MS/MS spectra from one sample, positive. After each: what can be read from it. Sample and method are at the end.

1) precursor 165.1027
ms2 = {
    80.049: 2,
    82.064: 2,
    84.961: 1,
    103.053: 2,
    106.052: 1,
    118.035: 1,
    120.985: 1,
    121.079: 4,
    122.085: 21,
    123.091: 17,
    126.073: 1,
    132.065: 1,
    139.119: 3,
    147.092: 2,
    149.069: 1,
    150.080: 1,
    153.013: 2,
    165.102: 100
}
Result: C9H13N2O+; most likely C9H12N2O as [M+H]+. No structure assigned. Class: Diazines. (p = 0.96). tR 2.0 min.
Annotated peaks: 165.102 C9H13N2O+ precursor | 149.069 C8H9N2O+ (CH4 lost) | 147.092 C9H11N2+ (H2O lost) | 123.091 C7H11N2+ (C2H2O lost) | 103.053 C8H7+ (CH6N2O lost) | 82.064 C5H8N+ (C4H5NO lost) | 80.049 C5H6N+ (C4H7NO lost)

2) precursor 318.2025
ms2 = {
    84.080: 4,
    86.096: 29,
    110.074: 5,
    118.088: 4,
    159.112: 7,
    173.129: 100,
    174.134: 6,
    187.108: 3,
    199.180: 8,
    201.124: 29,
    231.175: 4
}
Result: C14H28N3O5+; most likely C14H27N3O5 as [M+H]+. No structure assigned. Class: Carboxylic acids and derivatives. (p = 0.97). tR 2.0 min.
Annotated peaks: 201.124 C9H17N2O3+ | 199.180 C11H23N2O+ | 173.129 C8H17N2O2+ | 159.112 C7H15N2O2+ | 86.096 C5H12N+ | 84.080 C5H10N+
Chance of each structure for C14H27N3O5 [M+H]+: Ser-Leu-Val, CC(C)CC(NC(=O)C(N)CO)C(=O)NC(C(=O)O)C(C)C, p=0.19 | Ser-Ile-Val, CCC(C)C(NC(=O)C(N)CO)C(=O)NC(C(=O)O)C(C)C, p=0.11 | none of these, p=0.70

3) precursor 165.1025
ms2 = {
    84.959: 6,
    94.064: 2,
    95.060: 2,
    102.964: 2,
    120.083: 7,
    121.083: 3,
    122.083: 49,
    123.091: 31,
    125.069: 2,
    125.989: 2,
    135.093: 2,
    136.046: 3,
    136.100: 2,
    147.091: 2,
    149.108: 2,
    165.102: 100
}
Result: C9H13N2O+; most likely C9H12N2O as [M+H]+. No structure assigned. Class: Diazines. (p = 0.96). tR 2.0 min.
Annotated peaks: 165.102 C9H13N2O+ precursor | 135.093 C8H11N2+ (CH2O lost) | 123.091 C7H11N2+ (C2H2O lost) | 94.064 C6H8N+ (C3H5NO lost)

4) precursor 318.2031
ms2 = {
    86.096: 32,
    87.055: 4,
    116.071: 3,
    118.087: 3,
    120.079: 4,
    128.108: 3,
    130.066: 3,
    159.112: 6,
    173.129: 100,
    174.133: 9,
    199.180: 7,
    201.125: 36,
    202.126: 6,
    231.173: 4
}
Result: C14H28N3O5+; most likely C14H27N3O5 as [M+H]+. No structure assigned. Class: Carboxylic acids and derivatives. (p = 0.97). tR 2.0 min.
Annotated peaks: 199.180 C11H23N2O+ | 173.129 C8H17N2O2+ | 159.112 C7H15N2O2+ | 86.096 C5H12N+
Chance of each structure for C14H27N3O5 [M+H]+: Ser-Leu-Val, CC(C)CC(NC(=O)C(N)CO)C(=O)NC(C(=O)O)C(C)C, p=0.19 | Ser-Ile-Val, CCC(C)C(NC(=O)C(N)CO)C(=O)NC(C(=O)O)C(C)C, p=0.11 | none of these, p=0.70

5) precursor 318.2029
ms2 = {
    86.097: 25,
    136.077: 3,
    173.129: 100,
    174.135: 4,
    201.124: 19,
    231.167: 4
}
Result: C14H28N3O5+; most likely C14H27N3O5 as [M+H]+. No structure assigned. Class: Carboxylic acids and derivatives. (p = 0.99). tR 2.0 min.
Annotated peaks: 201.124 C9H17N2O3+ | 173.129 C8H17N2O2+ | 86.097 C5H12N+
Chance of each structure for C14H27N3O5 [M+H]+: Ser-Leu-Val, CC(C)CC(NC(=O)C(N)CO)C(=O)NC(C(=O)O)C(C)C, p=0.19 | Ser-Ile-Val, CCC(C)C(NC(=O)C(N)CO)C(=O)NC(C(=O)O)C(C)C, p=0.11 | none of these, p=0.70

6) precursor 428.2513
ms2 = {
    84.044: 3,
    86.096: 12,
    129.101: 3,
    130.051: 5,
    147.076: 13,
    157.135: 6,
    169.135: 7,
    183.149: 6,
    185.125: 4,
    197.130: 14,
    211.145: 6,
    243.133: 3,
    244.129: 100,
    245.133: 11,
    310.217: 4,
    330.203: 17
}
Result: C19H34N5O6+; most likely C19H33N5O6 as [M+H]+. No structure assigned. Class: Polypeptides. (p = 0.98). tR 2.1 min.
Annotated peaks: 330.203 C15H28N3O5+ (C4H6N2O lost) | 244.129 C10H18N3O4+ | 211.145 C11H19N2O2+ | 197.130 C15H17+ | 183.149 C10H19N2O+ | 169.135 C9H17N2O+ | 157.135 C8H17N2O+ | 147.076 C5H11N2O3+ | 130.051 C5H8NO3+ | 86.096 C5H12N+
Chance of each structure for C19H33N5O6 [M+H]+: CCC(C)C(NC(=O)C(C)N)C(=O)N1CCCC1C(=O)NC(CCC(N)=O)C(=O)O (in silico), p=0.08 | CC(C)CC(NC(=O)C(C)N)C(=O)N1CCCC1C(=O)NC(CCC(N)=O)C(=O)O (in silico), p=0.05 | none of these, p=0.87

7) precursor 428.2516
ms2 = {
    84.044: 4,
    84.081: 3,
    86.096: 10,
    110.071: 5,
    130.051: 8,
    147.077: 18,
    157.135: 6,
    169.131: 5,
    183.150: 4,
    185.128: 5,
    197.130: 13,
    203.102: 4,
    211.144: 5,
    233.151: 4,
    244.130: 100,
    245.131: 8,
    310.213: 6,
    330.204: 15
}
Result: C19H34N5O6+; most likely C19H33N5O6 as [M+H]+. No structure assigned. Class: Polypeptides. (p = 0.98). tR 2.1 min.
Annotated peaks: 310.213 C16H28N3O3+ | 211.144 C11H19N2O2+ | 203.102 C8H15N2O4+ | 197.130 C10H17N2O2+ | 185.128 C9H17N2O2+ | 183.150 C10H19N2O+ | 147.077 C5H11N2O3+ | 130.051 C5H8NO3+ | 110.071 C5H8N3+ | 86.096 C5H12N+
Chance of each structure for C19H33N5O6 [M+H]+: CCC(C)C(NC(=O)C(C)N)C(=O)N1CCCC1C(=O)NC(CCC(N)=O)C(=O)O (in silico), p=0.08 | CC(C)CC(NC(=O)C(C)N)C(=O)N1CCCC1C(=O)NC(CCC(N)=O)C(=O)O (in silico), p=0.05 | none of these, p=0.87

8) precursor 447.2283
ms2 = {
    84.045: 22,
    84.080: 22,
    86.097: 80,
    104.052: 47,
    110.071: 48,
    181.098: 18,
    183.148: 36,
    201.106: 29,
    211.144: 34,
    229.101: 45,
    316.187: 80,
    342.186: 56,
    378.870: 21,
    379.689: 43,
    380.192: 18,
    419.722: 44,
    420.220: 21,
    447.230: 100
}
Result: C19H35N4O6S+; most likely C19H34N4O6S as [M+H]+. No structure assigned. (p = 0.95). tR 2.1 min.
Annotated peaks: 447.230 C19H35N4O6S+ precursor | 420.220 C18H34N3O6S+ (HCN lost) | 342.186 C16H28N3O3S+ | 316.187 C14H26N3O5+ | 211.144 C11H19N2O2+ | 201.106 C9H17N2OS+ | 183.148 C10H19N2O+ | 181.098 C9H13N2O2+ | 110.071 C5H8N3+ | 104.052 C4H10NS+ | 86.097 C5H12N+ | 84.080 C5H10N+ | 84.045 C4H6NO+
Chance of each structure for C19H34N4O6S [M+H]+: CSCCC(N)C(=O)N1CCCC1C(=O)NC(CC(C)C)C(=O)NC(CO)C(=O)O (in silico), p=0.08 | CCC(C)C(NC(=O)C1CCCN1C(=O)C(N)CCSC)C(=O)NC(CO)C(=O)O (in silico), p=0.07 | none of these, p=0.85

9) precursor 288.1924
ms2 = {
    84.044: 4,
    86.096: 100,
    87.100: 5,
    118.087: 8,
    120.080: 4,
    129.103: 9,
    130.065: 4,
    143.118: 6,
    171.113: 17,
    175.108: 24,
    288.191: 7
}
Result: C13H26N3O4+; most likely C13H25N3O4 as [M+H]+. No structure assigned. Class: Polypeptides. (p = 1.00). tR 2.1 min.
Annotated peaks: 288.191 C13H26N3O4+ precursor | 175.108 C7H15N2O3+ | 171.113 C8H15N2O2+ | 143.118 C7H15N2O+ | 130.065 C9H8N+ | 129.103 C6H13N2O+ | 120.080 C8H10N+ | 118.087 C5H12NO2+ | 86.096 C5H12N+
Chance of each structure for C13H25N3O4 [M+H]+: Leu-Gly-Val, CC(C)CC(N)C(=O)NCC(=O)NC(C(=O)O)C(C)C, p=0.28 | Ile-Gly-Val, CCC(C)C(N)C(=O)NCC(=O)NC(C(=O)O)C(C)C, p=0.17 | none of these, p=0.55

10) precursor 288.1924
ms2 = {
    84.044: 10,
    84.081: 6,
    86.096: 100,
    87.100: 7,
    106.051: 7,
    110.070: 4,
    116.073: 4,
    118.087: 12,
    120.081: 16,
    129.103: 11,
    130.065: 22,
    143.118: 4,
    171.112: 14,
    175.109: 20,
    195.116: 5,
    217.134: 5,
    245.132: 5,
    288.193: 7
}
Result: C13H26N3O4+; most likely C13H25N3O4 as [M+H]+. No structure assigned. Class: Polypeptides. (p = 0.96). tR 2.1 min.
Annotated peaks: 288.193 C13H26N3O4+ precursor | 217.134 C13H17N2O+ (H9NO3 lost) | 175.109 C7H15N2O3+ | 171.112 C8H15N2O2+ | 143.118 C7H15N2O+ | 130.065 C9H8N+ | 129.103 C6H13N2O+ | 120.081 C8H10N+ | 118.087 C5H12NO2+ | 106.051 C3H8NO3+ | 86.096 C5H12N+ | 84.081 C5H10N+ | 84.044 C4H6NO+
Chance of each structure for C13H25N3O4 [M+H]+: Leu-Gly-Val, CC(C)CC(N)C(=O)NCC(=O)NC(C(=O)O)C(C)C, p=0.28 | Ile-Gly-Val, CCC(C)C(N)C(=O)NCC(=O)NC(C(=O)O)C(C)C, p=0.17 | none of these, p=0.55

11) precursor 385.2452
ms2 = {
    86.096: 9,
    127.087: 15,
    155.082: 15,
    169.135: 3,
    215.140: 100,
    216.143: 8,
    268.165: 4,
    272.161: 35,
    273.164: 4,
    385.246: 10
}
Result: C18H33N4O5+; most likely C18H32N4O5 as [M+H]+. No structure assigned. Class: Polypeptides. (p = 1.00). tR 2.4 min.
Annotated peaks: 385.246 C18H33N4O5+ precursor | 215.140 C10H19N2O3+ | 155.082 C7H11N2O2+ | 127.087 C6H11N2O+ | 86.096 C5H12N+
Chance of each structure for C18H32N4O5 [M+H]+: CCC(C)C(N)C(=O)NCC(=O)N1CCCC1C(=O)NC(C(=O)O)C(C)C (in silico), p=0.11 | CC(C)CC(N)C(=O)NCC(=O)N1CCCC1C(=O)NC(C(=O)O)C(C)C (in silico), p=0.11 | none of these, p=0.78

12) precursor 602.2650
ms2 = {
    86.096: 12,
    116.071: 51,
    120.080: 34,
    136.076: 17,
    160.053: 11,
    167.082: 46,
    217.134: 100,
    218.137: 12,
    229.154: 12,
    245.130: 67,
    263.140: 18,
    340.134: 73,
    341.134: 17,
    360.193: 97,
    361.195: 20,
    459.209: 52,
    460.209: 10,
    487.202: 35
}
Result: C29H40N5O7S+; most likely C29H39N5O7S as [M+H]+. No structure assigned. (p = 0.95). tR 2.8 min.
Annotated peaks: 487.202 C24H31N4O5S+ | 229.154 C11H21N2O3+ | 217.134 C13H17N2O+ | 167.082 C8H11N2O2+ | 160.053 C5H10N3OS+ | 136.076 C8H10NO+ | 120.080 C8H10N+ | 116.071 C5H10NO2+ | 86.096 C5H12N+
Chance of each structure for C29H39N5O7S [M+H]+: CSCCC(NC(=O)C1CCC(=O)N1)C(=O)N1CCCC1C(=O)NC(Cc1ccccc1)C(=O)N1CCCC1C(=O)O (in silico), p=0.22 | none of these, p=0.78

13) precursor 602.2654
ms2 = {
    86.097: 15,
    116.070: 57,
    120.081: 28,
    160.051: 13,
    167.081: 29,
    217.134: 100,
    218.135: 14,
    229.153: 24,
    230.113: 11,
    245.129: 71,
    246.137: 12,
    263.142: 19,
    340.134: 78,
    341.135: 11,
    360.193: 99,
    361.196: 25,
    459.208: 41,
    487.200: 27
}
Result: C29H40N5O7S+; most likely C29H39N5O7S as [M+H]+. No structure assigned. Class: Polypeptides. (p = 0.99). tR 2.8 min.
Annotated peaks: 246.137 C9H20N5OS+ | 230.113 C9H16N3O4+ | 229.153 C11H21N2O3+ | 217.134 C13H17N2O+ | 167.081 C8H11N2O2+ | 160.051 C8H6N3O+ | 120.081 C8H10N+ | 116.070 C5H10NO2+ | 86.097 C5H12N+
Chance of each structure for C29H39N5O7S [M+H]+: CSCCC(NC(=O)C1CCC(=O)N1)C(=O)N1CCCC1C(=O)NC(Cc1ccccc1)C(=O)N1CCCC1C(=O)O (in silico), p=0.21 | none of these, p=0.79

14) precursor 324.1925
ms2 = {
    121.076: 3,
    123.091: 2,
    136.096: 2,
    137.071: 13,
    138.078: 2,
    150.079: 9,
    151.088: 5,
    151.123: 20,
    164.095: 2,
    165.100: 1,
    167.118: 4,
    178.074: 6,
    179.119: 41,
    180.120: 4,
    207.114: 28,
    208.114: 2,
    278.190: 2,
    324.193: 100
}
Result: C16H26N3O4+; most likely C16H25N3O4 as [M+H]+. No structure assigned. Class: Carboxylic acids and derivatives. (p = 0.99). tR 3.0 min.
Annotated peaks: 324.193 C16H26N3O4+ precursor | 207.114 C11H15N2O2+ | 179.119 C10H15N2O+ | 167.118 C9H15N2O+ | 151.123 C9H15N2+ | 137.071 C7H9N2O+ | 136.096 C5H14NO3+ | 123.091 C7H11N2+ | 121.076 C7H9N2+

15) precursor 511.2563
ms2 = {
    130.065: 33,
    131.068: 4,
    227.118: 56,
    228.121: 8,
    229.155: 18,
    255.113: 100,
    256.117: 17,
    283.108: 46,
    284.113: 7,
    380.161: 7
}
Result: C27H35N4O6+; most likely C27H34N4O6 as [M+H]+. No structure assigned. (p = 0.96). tR 3.0 min.
Annotated peaks: 283.108 C16H15N2O3+ | 255.113 C15H15N2O2+ | 229.155 C11H21N2O3+ | 227.118 C14H15N2O+ | 130.065 C9H8N+

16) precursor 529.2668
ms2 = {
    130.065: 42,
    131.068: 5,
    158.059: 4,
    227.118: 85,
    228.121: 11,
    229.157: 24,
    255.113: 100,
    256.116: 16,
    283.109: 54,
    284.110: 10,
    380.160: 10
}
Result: Ion formula C27H37N4O7+; adduct and structure open. Another ion of the same compound would help confirm this. (p = 0.91). tR 3.0 min.
Annotated peaks: 255.113 C15H15N2O2+ | 227.118 C14H15N2O+ | 158.059 C10H8NO+ | 130.065 C9H8N+

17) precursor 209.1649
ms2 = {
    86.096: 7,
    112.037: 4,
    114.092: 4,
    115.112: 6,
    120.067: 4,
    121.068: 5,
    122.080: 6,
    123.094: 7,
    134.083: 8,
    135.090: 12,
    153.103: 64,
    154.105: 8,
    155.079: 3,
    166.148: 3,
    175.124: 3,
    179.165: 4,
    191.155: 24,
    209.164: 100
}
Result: C12H21N2O+; most likely C12H20N2O as [M+H]+. No structure assigned. (p = 0.82). tR 3.1 min.
Annotated peaks: 209.164 C12H21N2O+ precursor | 191.155 C12H19N2+ (H2O lost) | 175.124 C11H15N2+ (CH6O lost) | 153.103 C8H13N2O+ (C4H8 lost) | 135.090 C8H11N2+ (C4H10O lost) | 115.112 C7H15O+ (C5H6N2 lost) | 114.092 C6H12NO+ (C6H9N lost) | 86.096 C5H12N+

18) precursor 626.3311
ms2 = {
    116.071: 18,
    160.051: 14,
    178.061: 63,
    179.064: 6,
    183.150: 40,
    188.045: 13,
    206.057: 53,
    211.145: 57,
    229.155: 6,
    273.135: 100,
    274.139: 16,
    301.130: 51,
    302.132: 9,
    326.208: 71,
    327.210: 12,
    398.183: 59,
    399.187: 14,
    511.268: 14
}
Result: C31H44N7O7+; most likely C31H43N7O7 as [M+H]+. No structure assigned. Class: Carboxylic acids and derivatives. (p = 0.96). tR 3.1 min.
Annotated peaks: 398.183 C20H24N5O4+ | 229.155 C11H21N2O3+ | 211.145 C11H19N2O2+ | 206.057 C9H8N3O3+ | 188.045 C9H6N3O2+ | 183.150 C10H19N2O+ | 178.061 C8H8N3O2+ | 160.051 C8H6N3O+ | 116.071 C5H10NO2+

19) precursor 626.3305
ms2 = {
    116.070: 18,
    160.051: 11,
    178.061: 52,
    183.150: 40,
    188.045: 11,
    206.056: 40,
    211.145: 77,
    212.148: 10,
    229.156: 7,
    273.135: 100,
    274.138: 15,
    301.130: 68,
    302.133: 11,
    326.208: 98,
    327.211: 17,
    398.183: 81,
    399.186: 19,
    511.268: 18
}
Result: C31H44N7O7+; most likely C31H43N7O7 as [M+H]+. No structure assigned. Class: Carboxylic acids and derivatives. (p = 0.96). tR 3.1 min.
Annotated peaks: 398.183 C20H24N5O4+ | 211.145 C11H19N2O2+ | 206.056 C9H8N3O3+ | 188.045 C9H6N3O2+ | 183.150 C10H19N2O+ | 178.061 C8H8N3O2+ | 160.051 C8H6N3O+ | 116.070 C5H10NO2+

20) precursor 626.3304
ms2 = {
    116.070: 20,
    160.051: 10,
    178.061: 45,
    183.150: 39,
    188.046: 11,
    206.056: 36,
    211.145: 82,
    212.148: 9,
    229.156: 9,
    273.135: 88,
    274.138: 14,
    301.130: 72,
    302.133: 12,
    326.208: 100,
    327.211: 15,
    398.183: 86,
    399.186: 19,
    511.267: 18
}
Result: C31H44N7O7+; most likely C31H43N7O7 as [M+H]+. No structure assigned. Class: Carboxylic acids and derivatives. (p = 0.96). tR 3.2 min.
Annotated peaks: 398.183 C20H24N5O4+ | 211.145 C11H19N2O2+ | 206.056 C9H8N3O3+ | 188.046 C9H6N3O2+ | 183.150 C10H19N2O+ | 178.061 C8H8N3O2+ | 160.051 C8H6N3O+ | 116.070 C5H10NO2+

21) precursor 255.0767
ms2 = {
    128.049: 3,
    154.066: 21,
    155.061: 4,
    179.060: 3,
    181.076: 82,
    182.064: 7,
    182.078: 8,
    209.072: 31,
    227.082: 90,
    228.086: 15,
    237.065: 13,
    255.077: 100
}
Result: Level 3: related to the [M+H]+ ion of 11-Hydroxycanthin-6-one, O=c1cccc2c1c1cc[nH]c3ccc(=O)n2c31, with +H2O (+18.0106 Da). (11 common, 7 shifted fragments) Ion formula C14H11N2O3+. Reads as water added: a hydrated form, or a less dehydrated ion of the same compound. The link is tentative. tR 3.2 min.
Annotated peaks: 255.077 C14H11N2O3+ precursor | 237.065 C14H9N2O2+ (H2O lost) | 227.082 C13H11N2O2+ (CO lost) | 209.072 C13H9N2O+ (CH2O2 lost) | 181.076 C12H9N2+ (C2H2O3 lost) | 179.060 C12H7N2+ (C2H4O3 lost) | 155.061 C10H7N2+ | 154.066 C11H8N+ | 128.049 C9H6N+

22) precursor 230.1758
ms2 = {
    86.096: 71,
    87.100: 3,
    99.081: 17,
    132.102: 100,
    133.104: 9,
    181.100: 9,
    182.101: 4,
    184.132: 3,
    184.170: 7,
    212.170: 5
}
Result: C12H24NO3+; most likely C12H23NO3 as [M+H]+. No structure assigned. Class: Carboxylic acids and derivatives. (p = 0.98). tR 3.2 min.
Annotated peaks: 184.170 C11H22NO+ (CH2O2 lost) | 132.102 C6H14NO2+ (C6H10O lost) | 99.081 C6H11O+ | 86.096 C5H12N+

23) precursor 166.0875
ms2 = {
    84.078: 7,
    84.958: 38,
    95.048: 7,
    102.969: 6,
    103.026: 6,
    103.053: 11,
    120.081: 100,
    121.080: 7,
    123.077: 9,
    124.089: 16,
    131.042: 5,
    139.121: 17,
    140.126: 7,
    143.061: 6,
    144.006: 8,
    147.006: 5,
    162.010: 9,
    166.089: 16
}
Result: C9H12NO2+; most likely C9H11NO2 as [M+H]+. No structure assigned. (p = 0.95). tR 3.7 min.
Annotated peaks: 120.081 C8H10N+ (CH2O2 lost) | 103.053 C8H7+ (CH5NO2 lost) | 95.048 C6H7O+ (C3H5NO lost)
Chance of each structure: Phenylalanine, NC(Cc1ccccc1)C(=O)O as [M+H]+, p=0.15 | Cinnamic acid, O=C(O)C=Cc1ccccc1 as [M+NH4]+, p=0.05 | none of these, p=0.80

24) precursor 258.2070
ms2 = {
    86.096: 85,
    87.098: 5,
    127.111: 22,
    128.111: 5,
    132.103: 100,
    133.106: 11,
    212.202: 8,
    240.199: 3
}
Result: C14H28NO3+; most likely C14H27NO3 as [M+H]+. No structure assigned. Class: Carboxylic acids and derivatives. (p = 0.99). tR 3.8 min.
Annotated peaks: 212.202 C13H26NO+ (CH2O2 lost) | 132.103 C6H14NO2+ | 127.111 C8H15O+ | 86.096 C5H12N+
Chance of each structure for C14H27NO3 [M+H]+: Leu-C8:0, CCCCCCCC(=O)NC(CC(C)C)C(=O)O, p=0.14 | 3-methyl-2-(octanoylamino)pentanoic acid, CCCCCCCC(=O)NC(C(=O)O)C(C)CC (in silico), p=0.06 | none of these, p=0.80

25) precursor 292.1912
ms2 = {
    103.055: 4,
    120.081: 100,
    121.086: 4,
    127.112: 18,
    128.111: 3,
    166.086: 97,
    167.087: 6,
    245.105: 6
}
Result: [M+H]+ of C17H25NO3. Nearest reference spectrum Phe-C8:0, CCCCCCCC(=O)NC(Cc1ccccc1)C(=O)O; the fit is partial, so an isomer is as likely. tR 3.9 min.
Annotated peaks: 166.086 C9H12NO2+ | 127.112 C8H15O+ | 120.081 C8H10N+ | 103.055 C8H7+

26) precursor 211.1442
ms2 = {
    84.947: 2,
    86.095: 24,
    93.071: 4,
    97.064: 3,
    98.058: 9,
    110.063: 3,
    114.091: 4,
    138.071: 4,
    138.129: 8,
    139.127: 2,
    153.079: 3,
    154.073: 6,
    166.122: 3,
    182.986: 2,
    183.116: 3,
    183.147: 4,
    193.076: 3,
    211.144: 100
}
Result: Ion formula C11H19N2O2+; adduct and structure open. Class: Carboxylic acids and derivatives. (p = 0.97). tR 4.2 min.
Annotated peaks: 211.144 C11H19N2O2+ precursor | 183.147 C10H19N2O+ (CO lost) | 166.122 C10H16NO+ (CH3NO lost) | 138.129 C9H16N+ (C2H3NO2 lost) | 114.091 C6H12NO+ (C5H7NO lost) | 98.058 C5H8NO+ | 97.064 C6H9O+ | 93.071 C7H9+ | 86.095 C5H12N+
Chance of each structure for C11H18N2O2 [M+H]+: Cyclo(proline-leucine), CC(C)CC1NC(=O)C2CCCN2C1=O, p=0.11 | CCCCC1NC(=O)C2CCCN2C1=O, p=0.09 | none of these, p=0.80

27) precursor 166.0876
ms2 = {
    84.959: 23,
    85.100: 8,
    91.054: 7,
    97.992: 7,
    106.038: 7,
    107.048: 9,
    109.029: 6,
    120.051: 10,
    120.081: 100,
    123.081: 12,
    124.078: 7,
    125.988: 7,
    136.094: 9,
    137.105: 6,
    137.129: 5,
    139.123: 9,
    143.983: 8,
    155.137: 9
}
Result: C9H12NO2+; most likely C9H11NO2 as [M+H]+. No structure assigned. (p = 0.93). tR 4.3 min.
Annotated peaks: 123.081 C8H11O+ (HNCO lost) | 120.081 C8H10N+ (CH2O2 lost) | 109.029 C6H5O2+ (C3H7N lost) | 107.048 C7H7O+ (C2H5NO lost) | 91.054 C7H7+ (C2H5NO2 lost)
Chance of each structure for C9H11NO2 [M+H]+: Phenylalanine, NC(Cc1ccccc1)C(=O)O, p=0.27 | none of these, p=0.73

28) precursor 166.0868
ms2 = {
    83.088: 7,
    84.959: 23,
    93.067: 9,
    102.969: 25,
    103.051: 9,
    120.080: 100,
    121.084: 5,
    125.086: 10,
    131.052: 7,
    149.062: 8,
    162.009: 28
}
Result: Ion formula C9H12NO2+; adduct and structure open. May be an in-source fragment. (p = 1.00). tR 4.5 min.
Annotated peaks: 120.080 C8H10N+ (CH2O2 lost)

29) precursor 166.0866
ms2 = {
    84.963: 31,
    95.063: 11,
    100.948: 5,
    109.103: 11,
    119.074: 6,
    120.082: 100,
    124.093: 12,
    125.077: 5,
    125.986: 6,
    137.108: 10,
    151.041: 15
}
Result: Ion formula C9H12NO2+; adduct and structure open. May be an in-source fragment. (p = 1.00). tR 4.6 min.
Annotated peaks: 120.082 C8H10N+ (CH2O2 lost)

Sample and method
Source given for the study: Escherichia coli
Mass spectrometer: maXis 4G
Study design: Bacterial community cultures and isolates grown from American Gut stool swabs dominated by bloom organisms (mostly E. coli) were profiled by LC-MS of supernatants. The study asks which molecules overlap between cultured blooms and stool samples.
Material: culture supernatant
Medium: tryptic soy broth
Extract: solid-phase extraction, methanol eluate
Data set: AMG Bloom Attack
Repository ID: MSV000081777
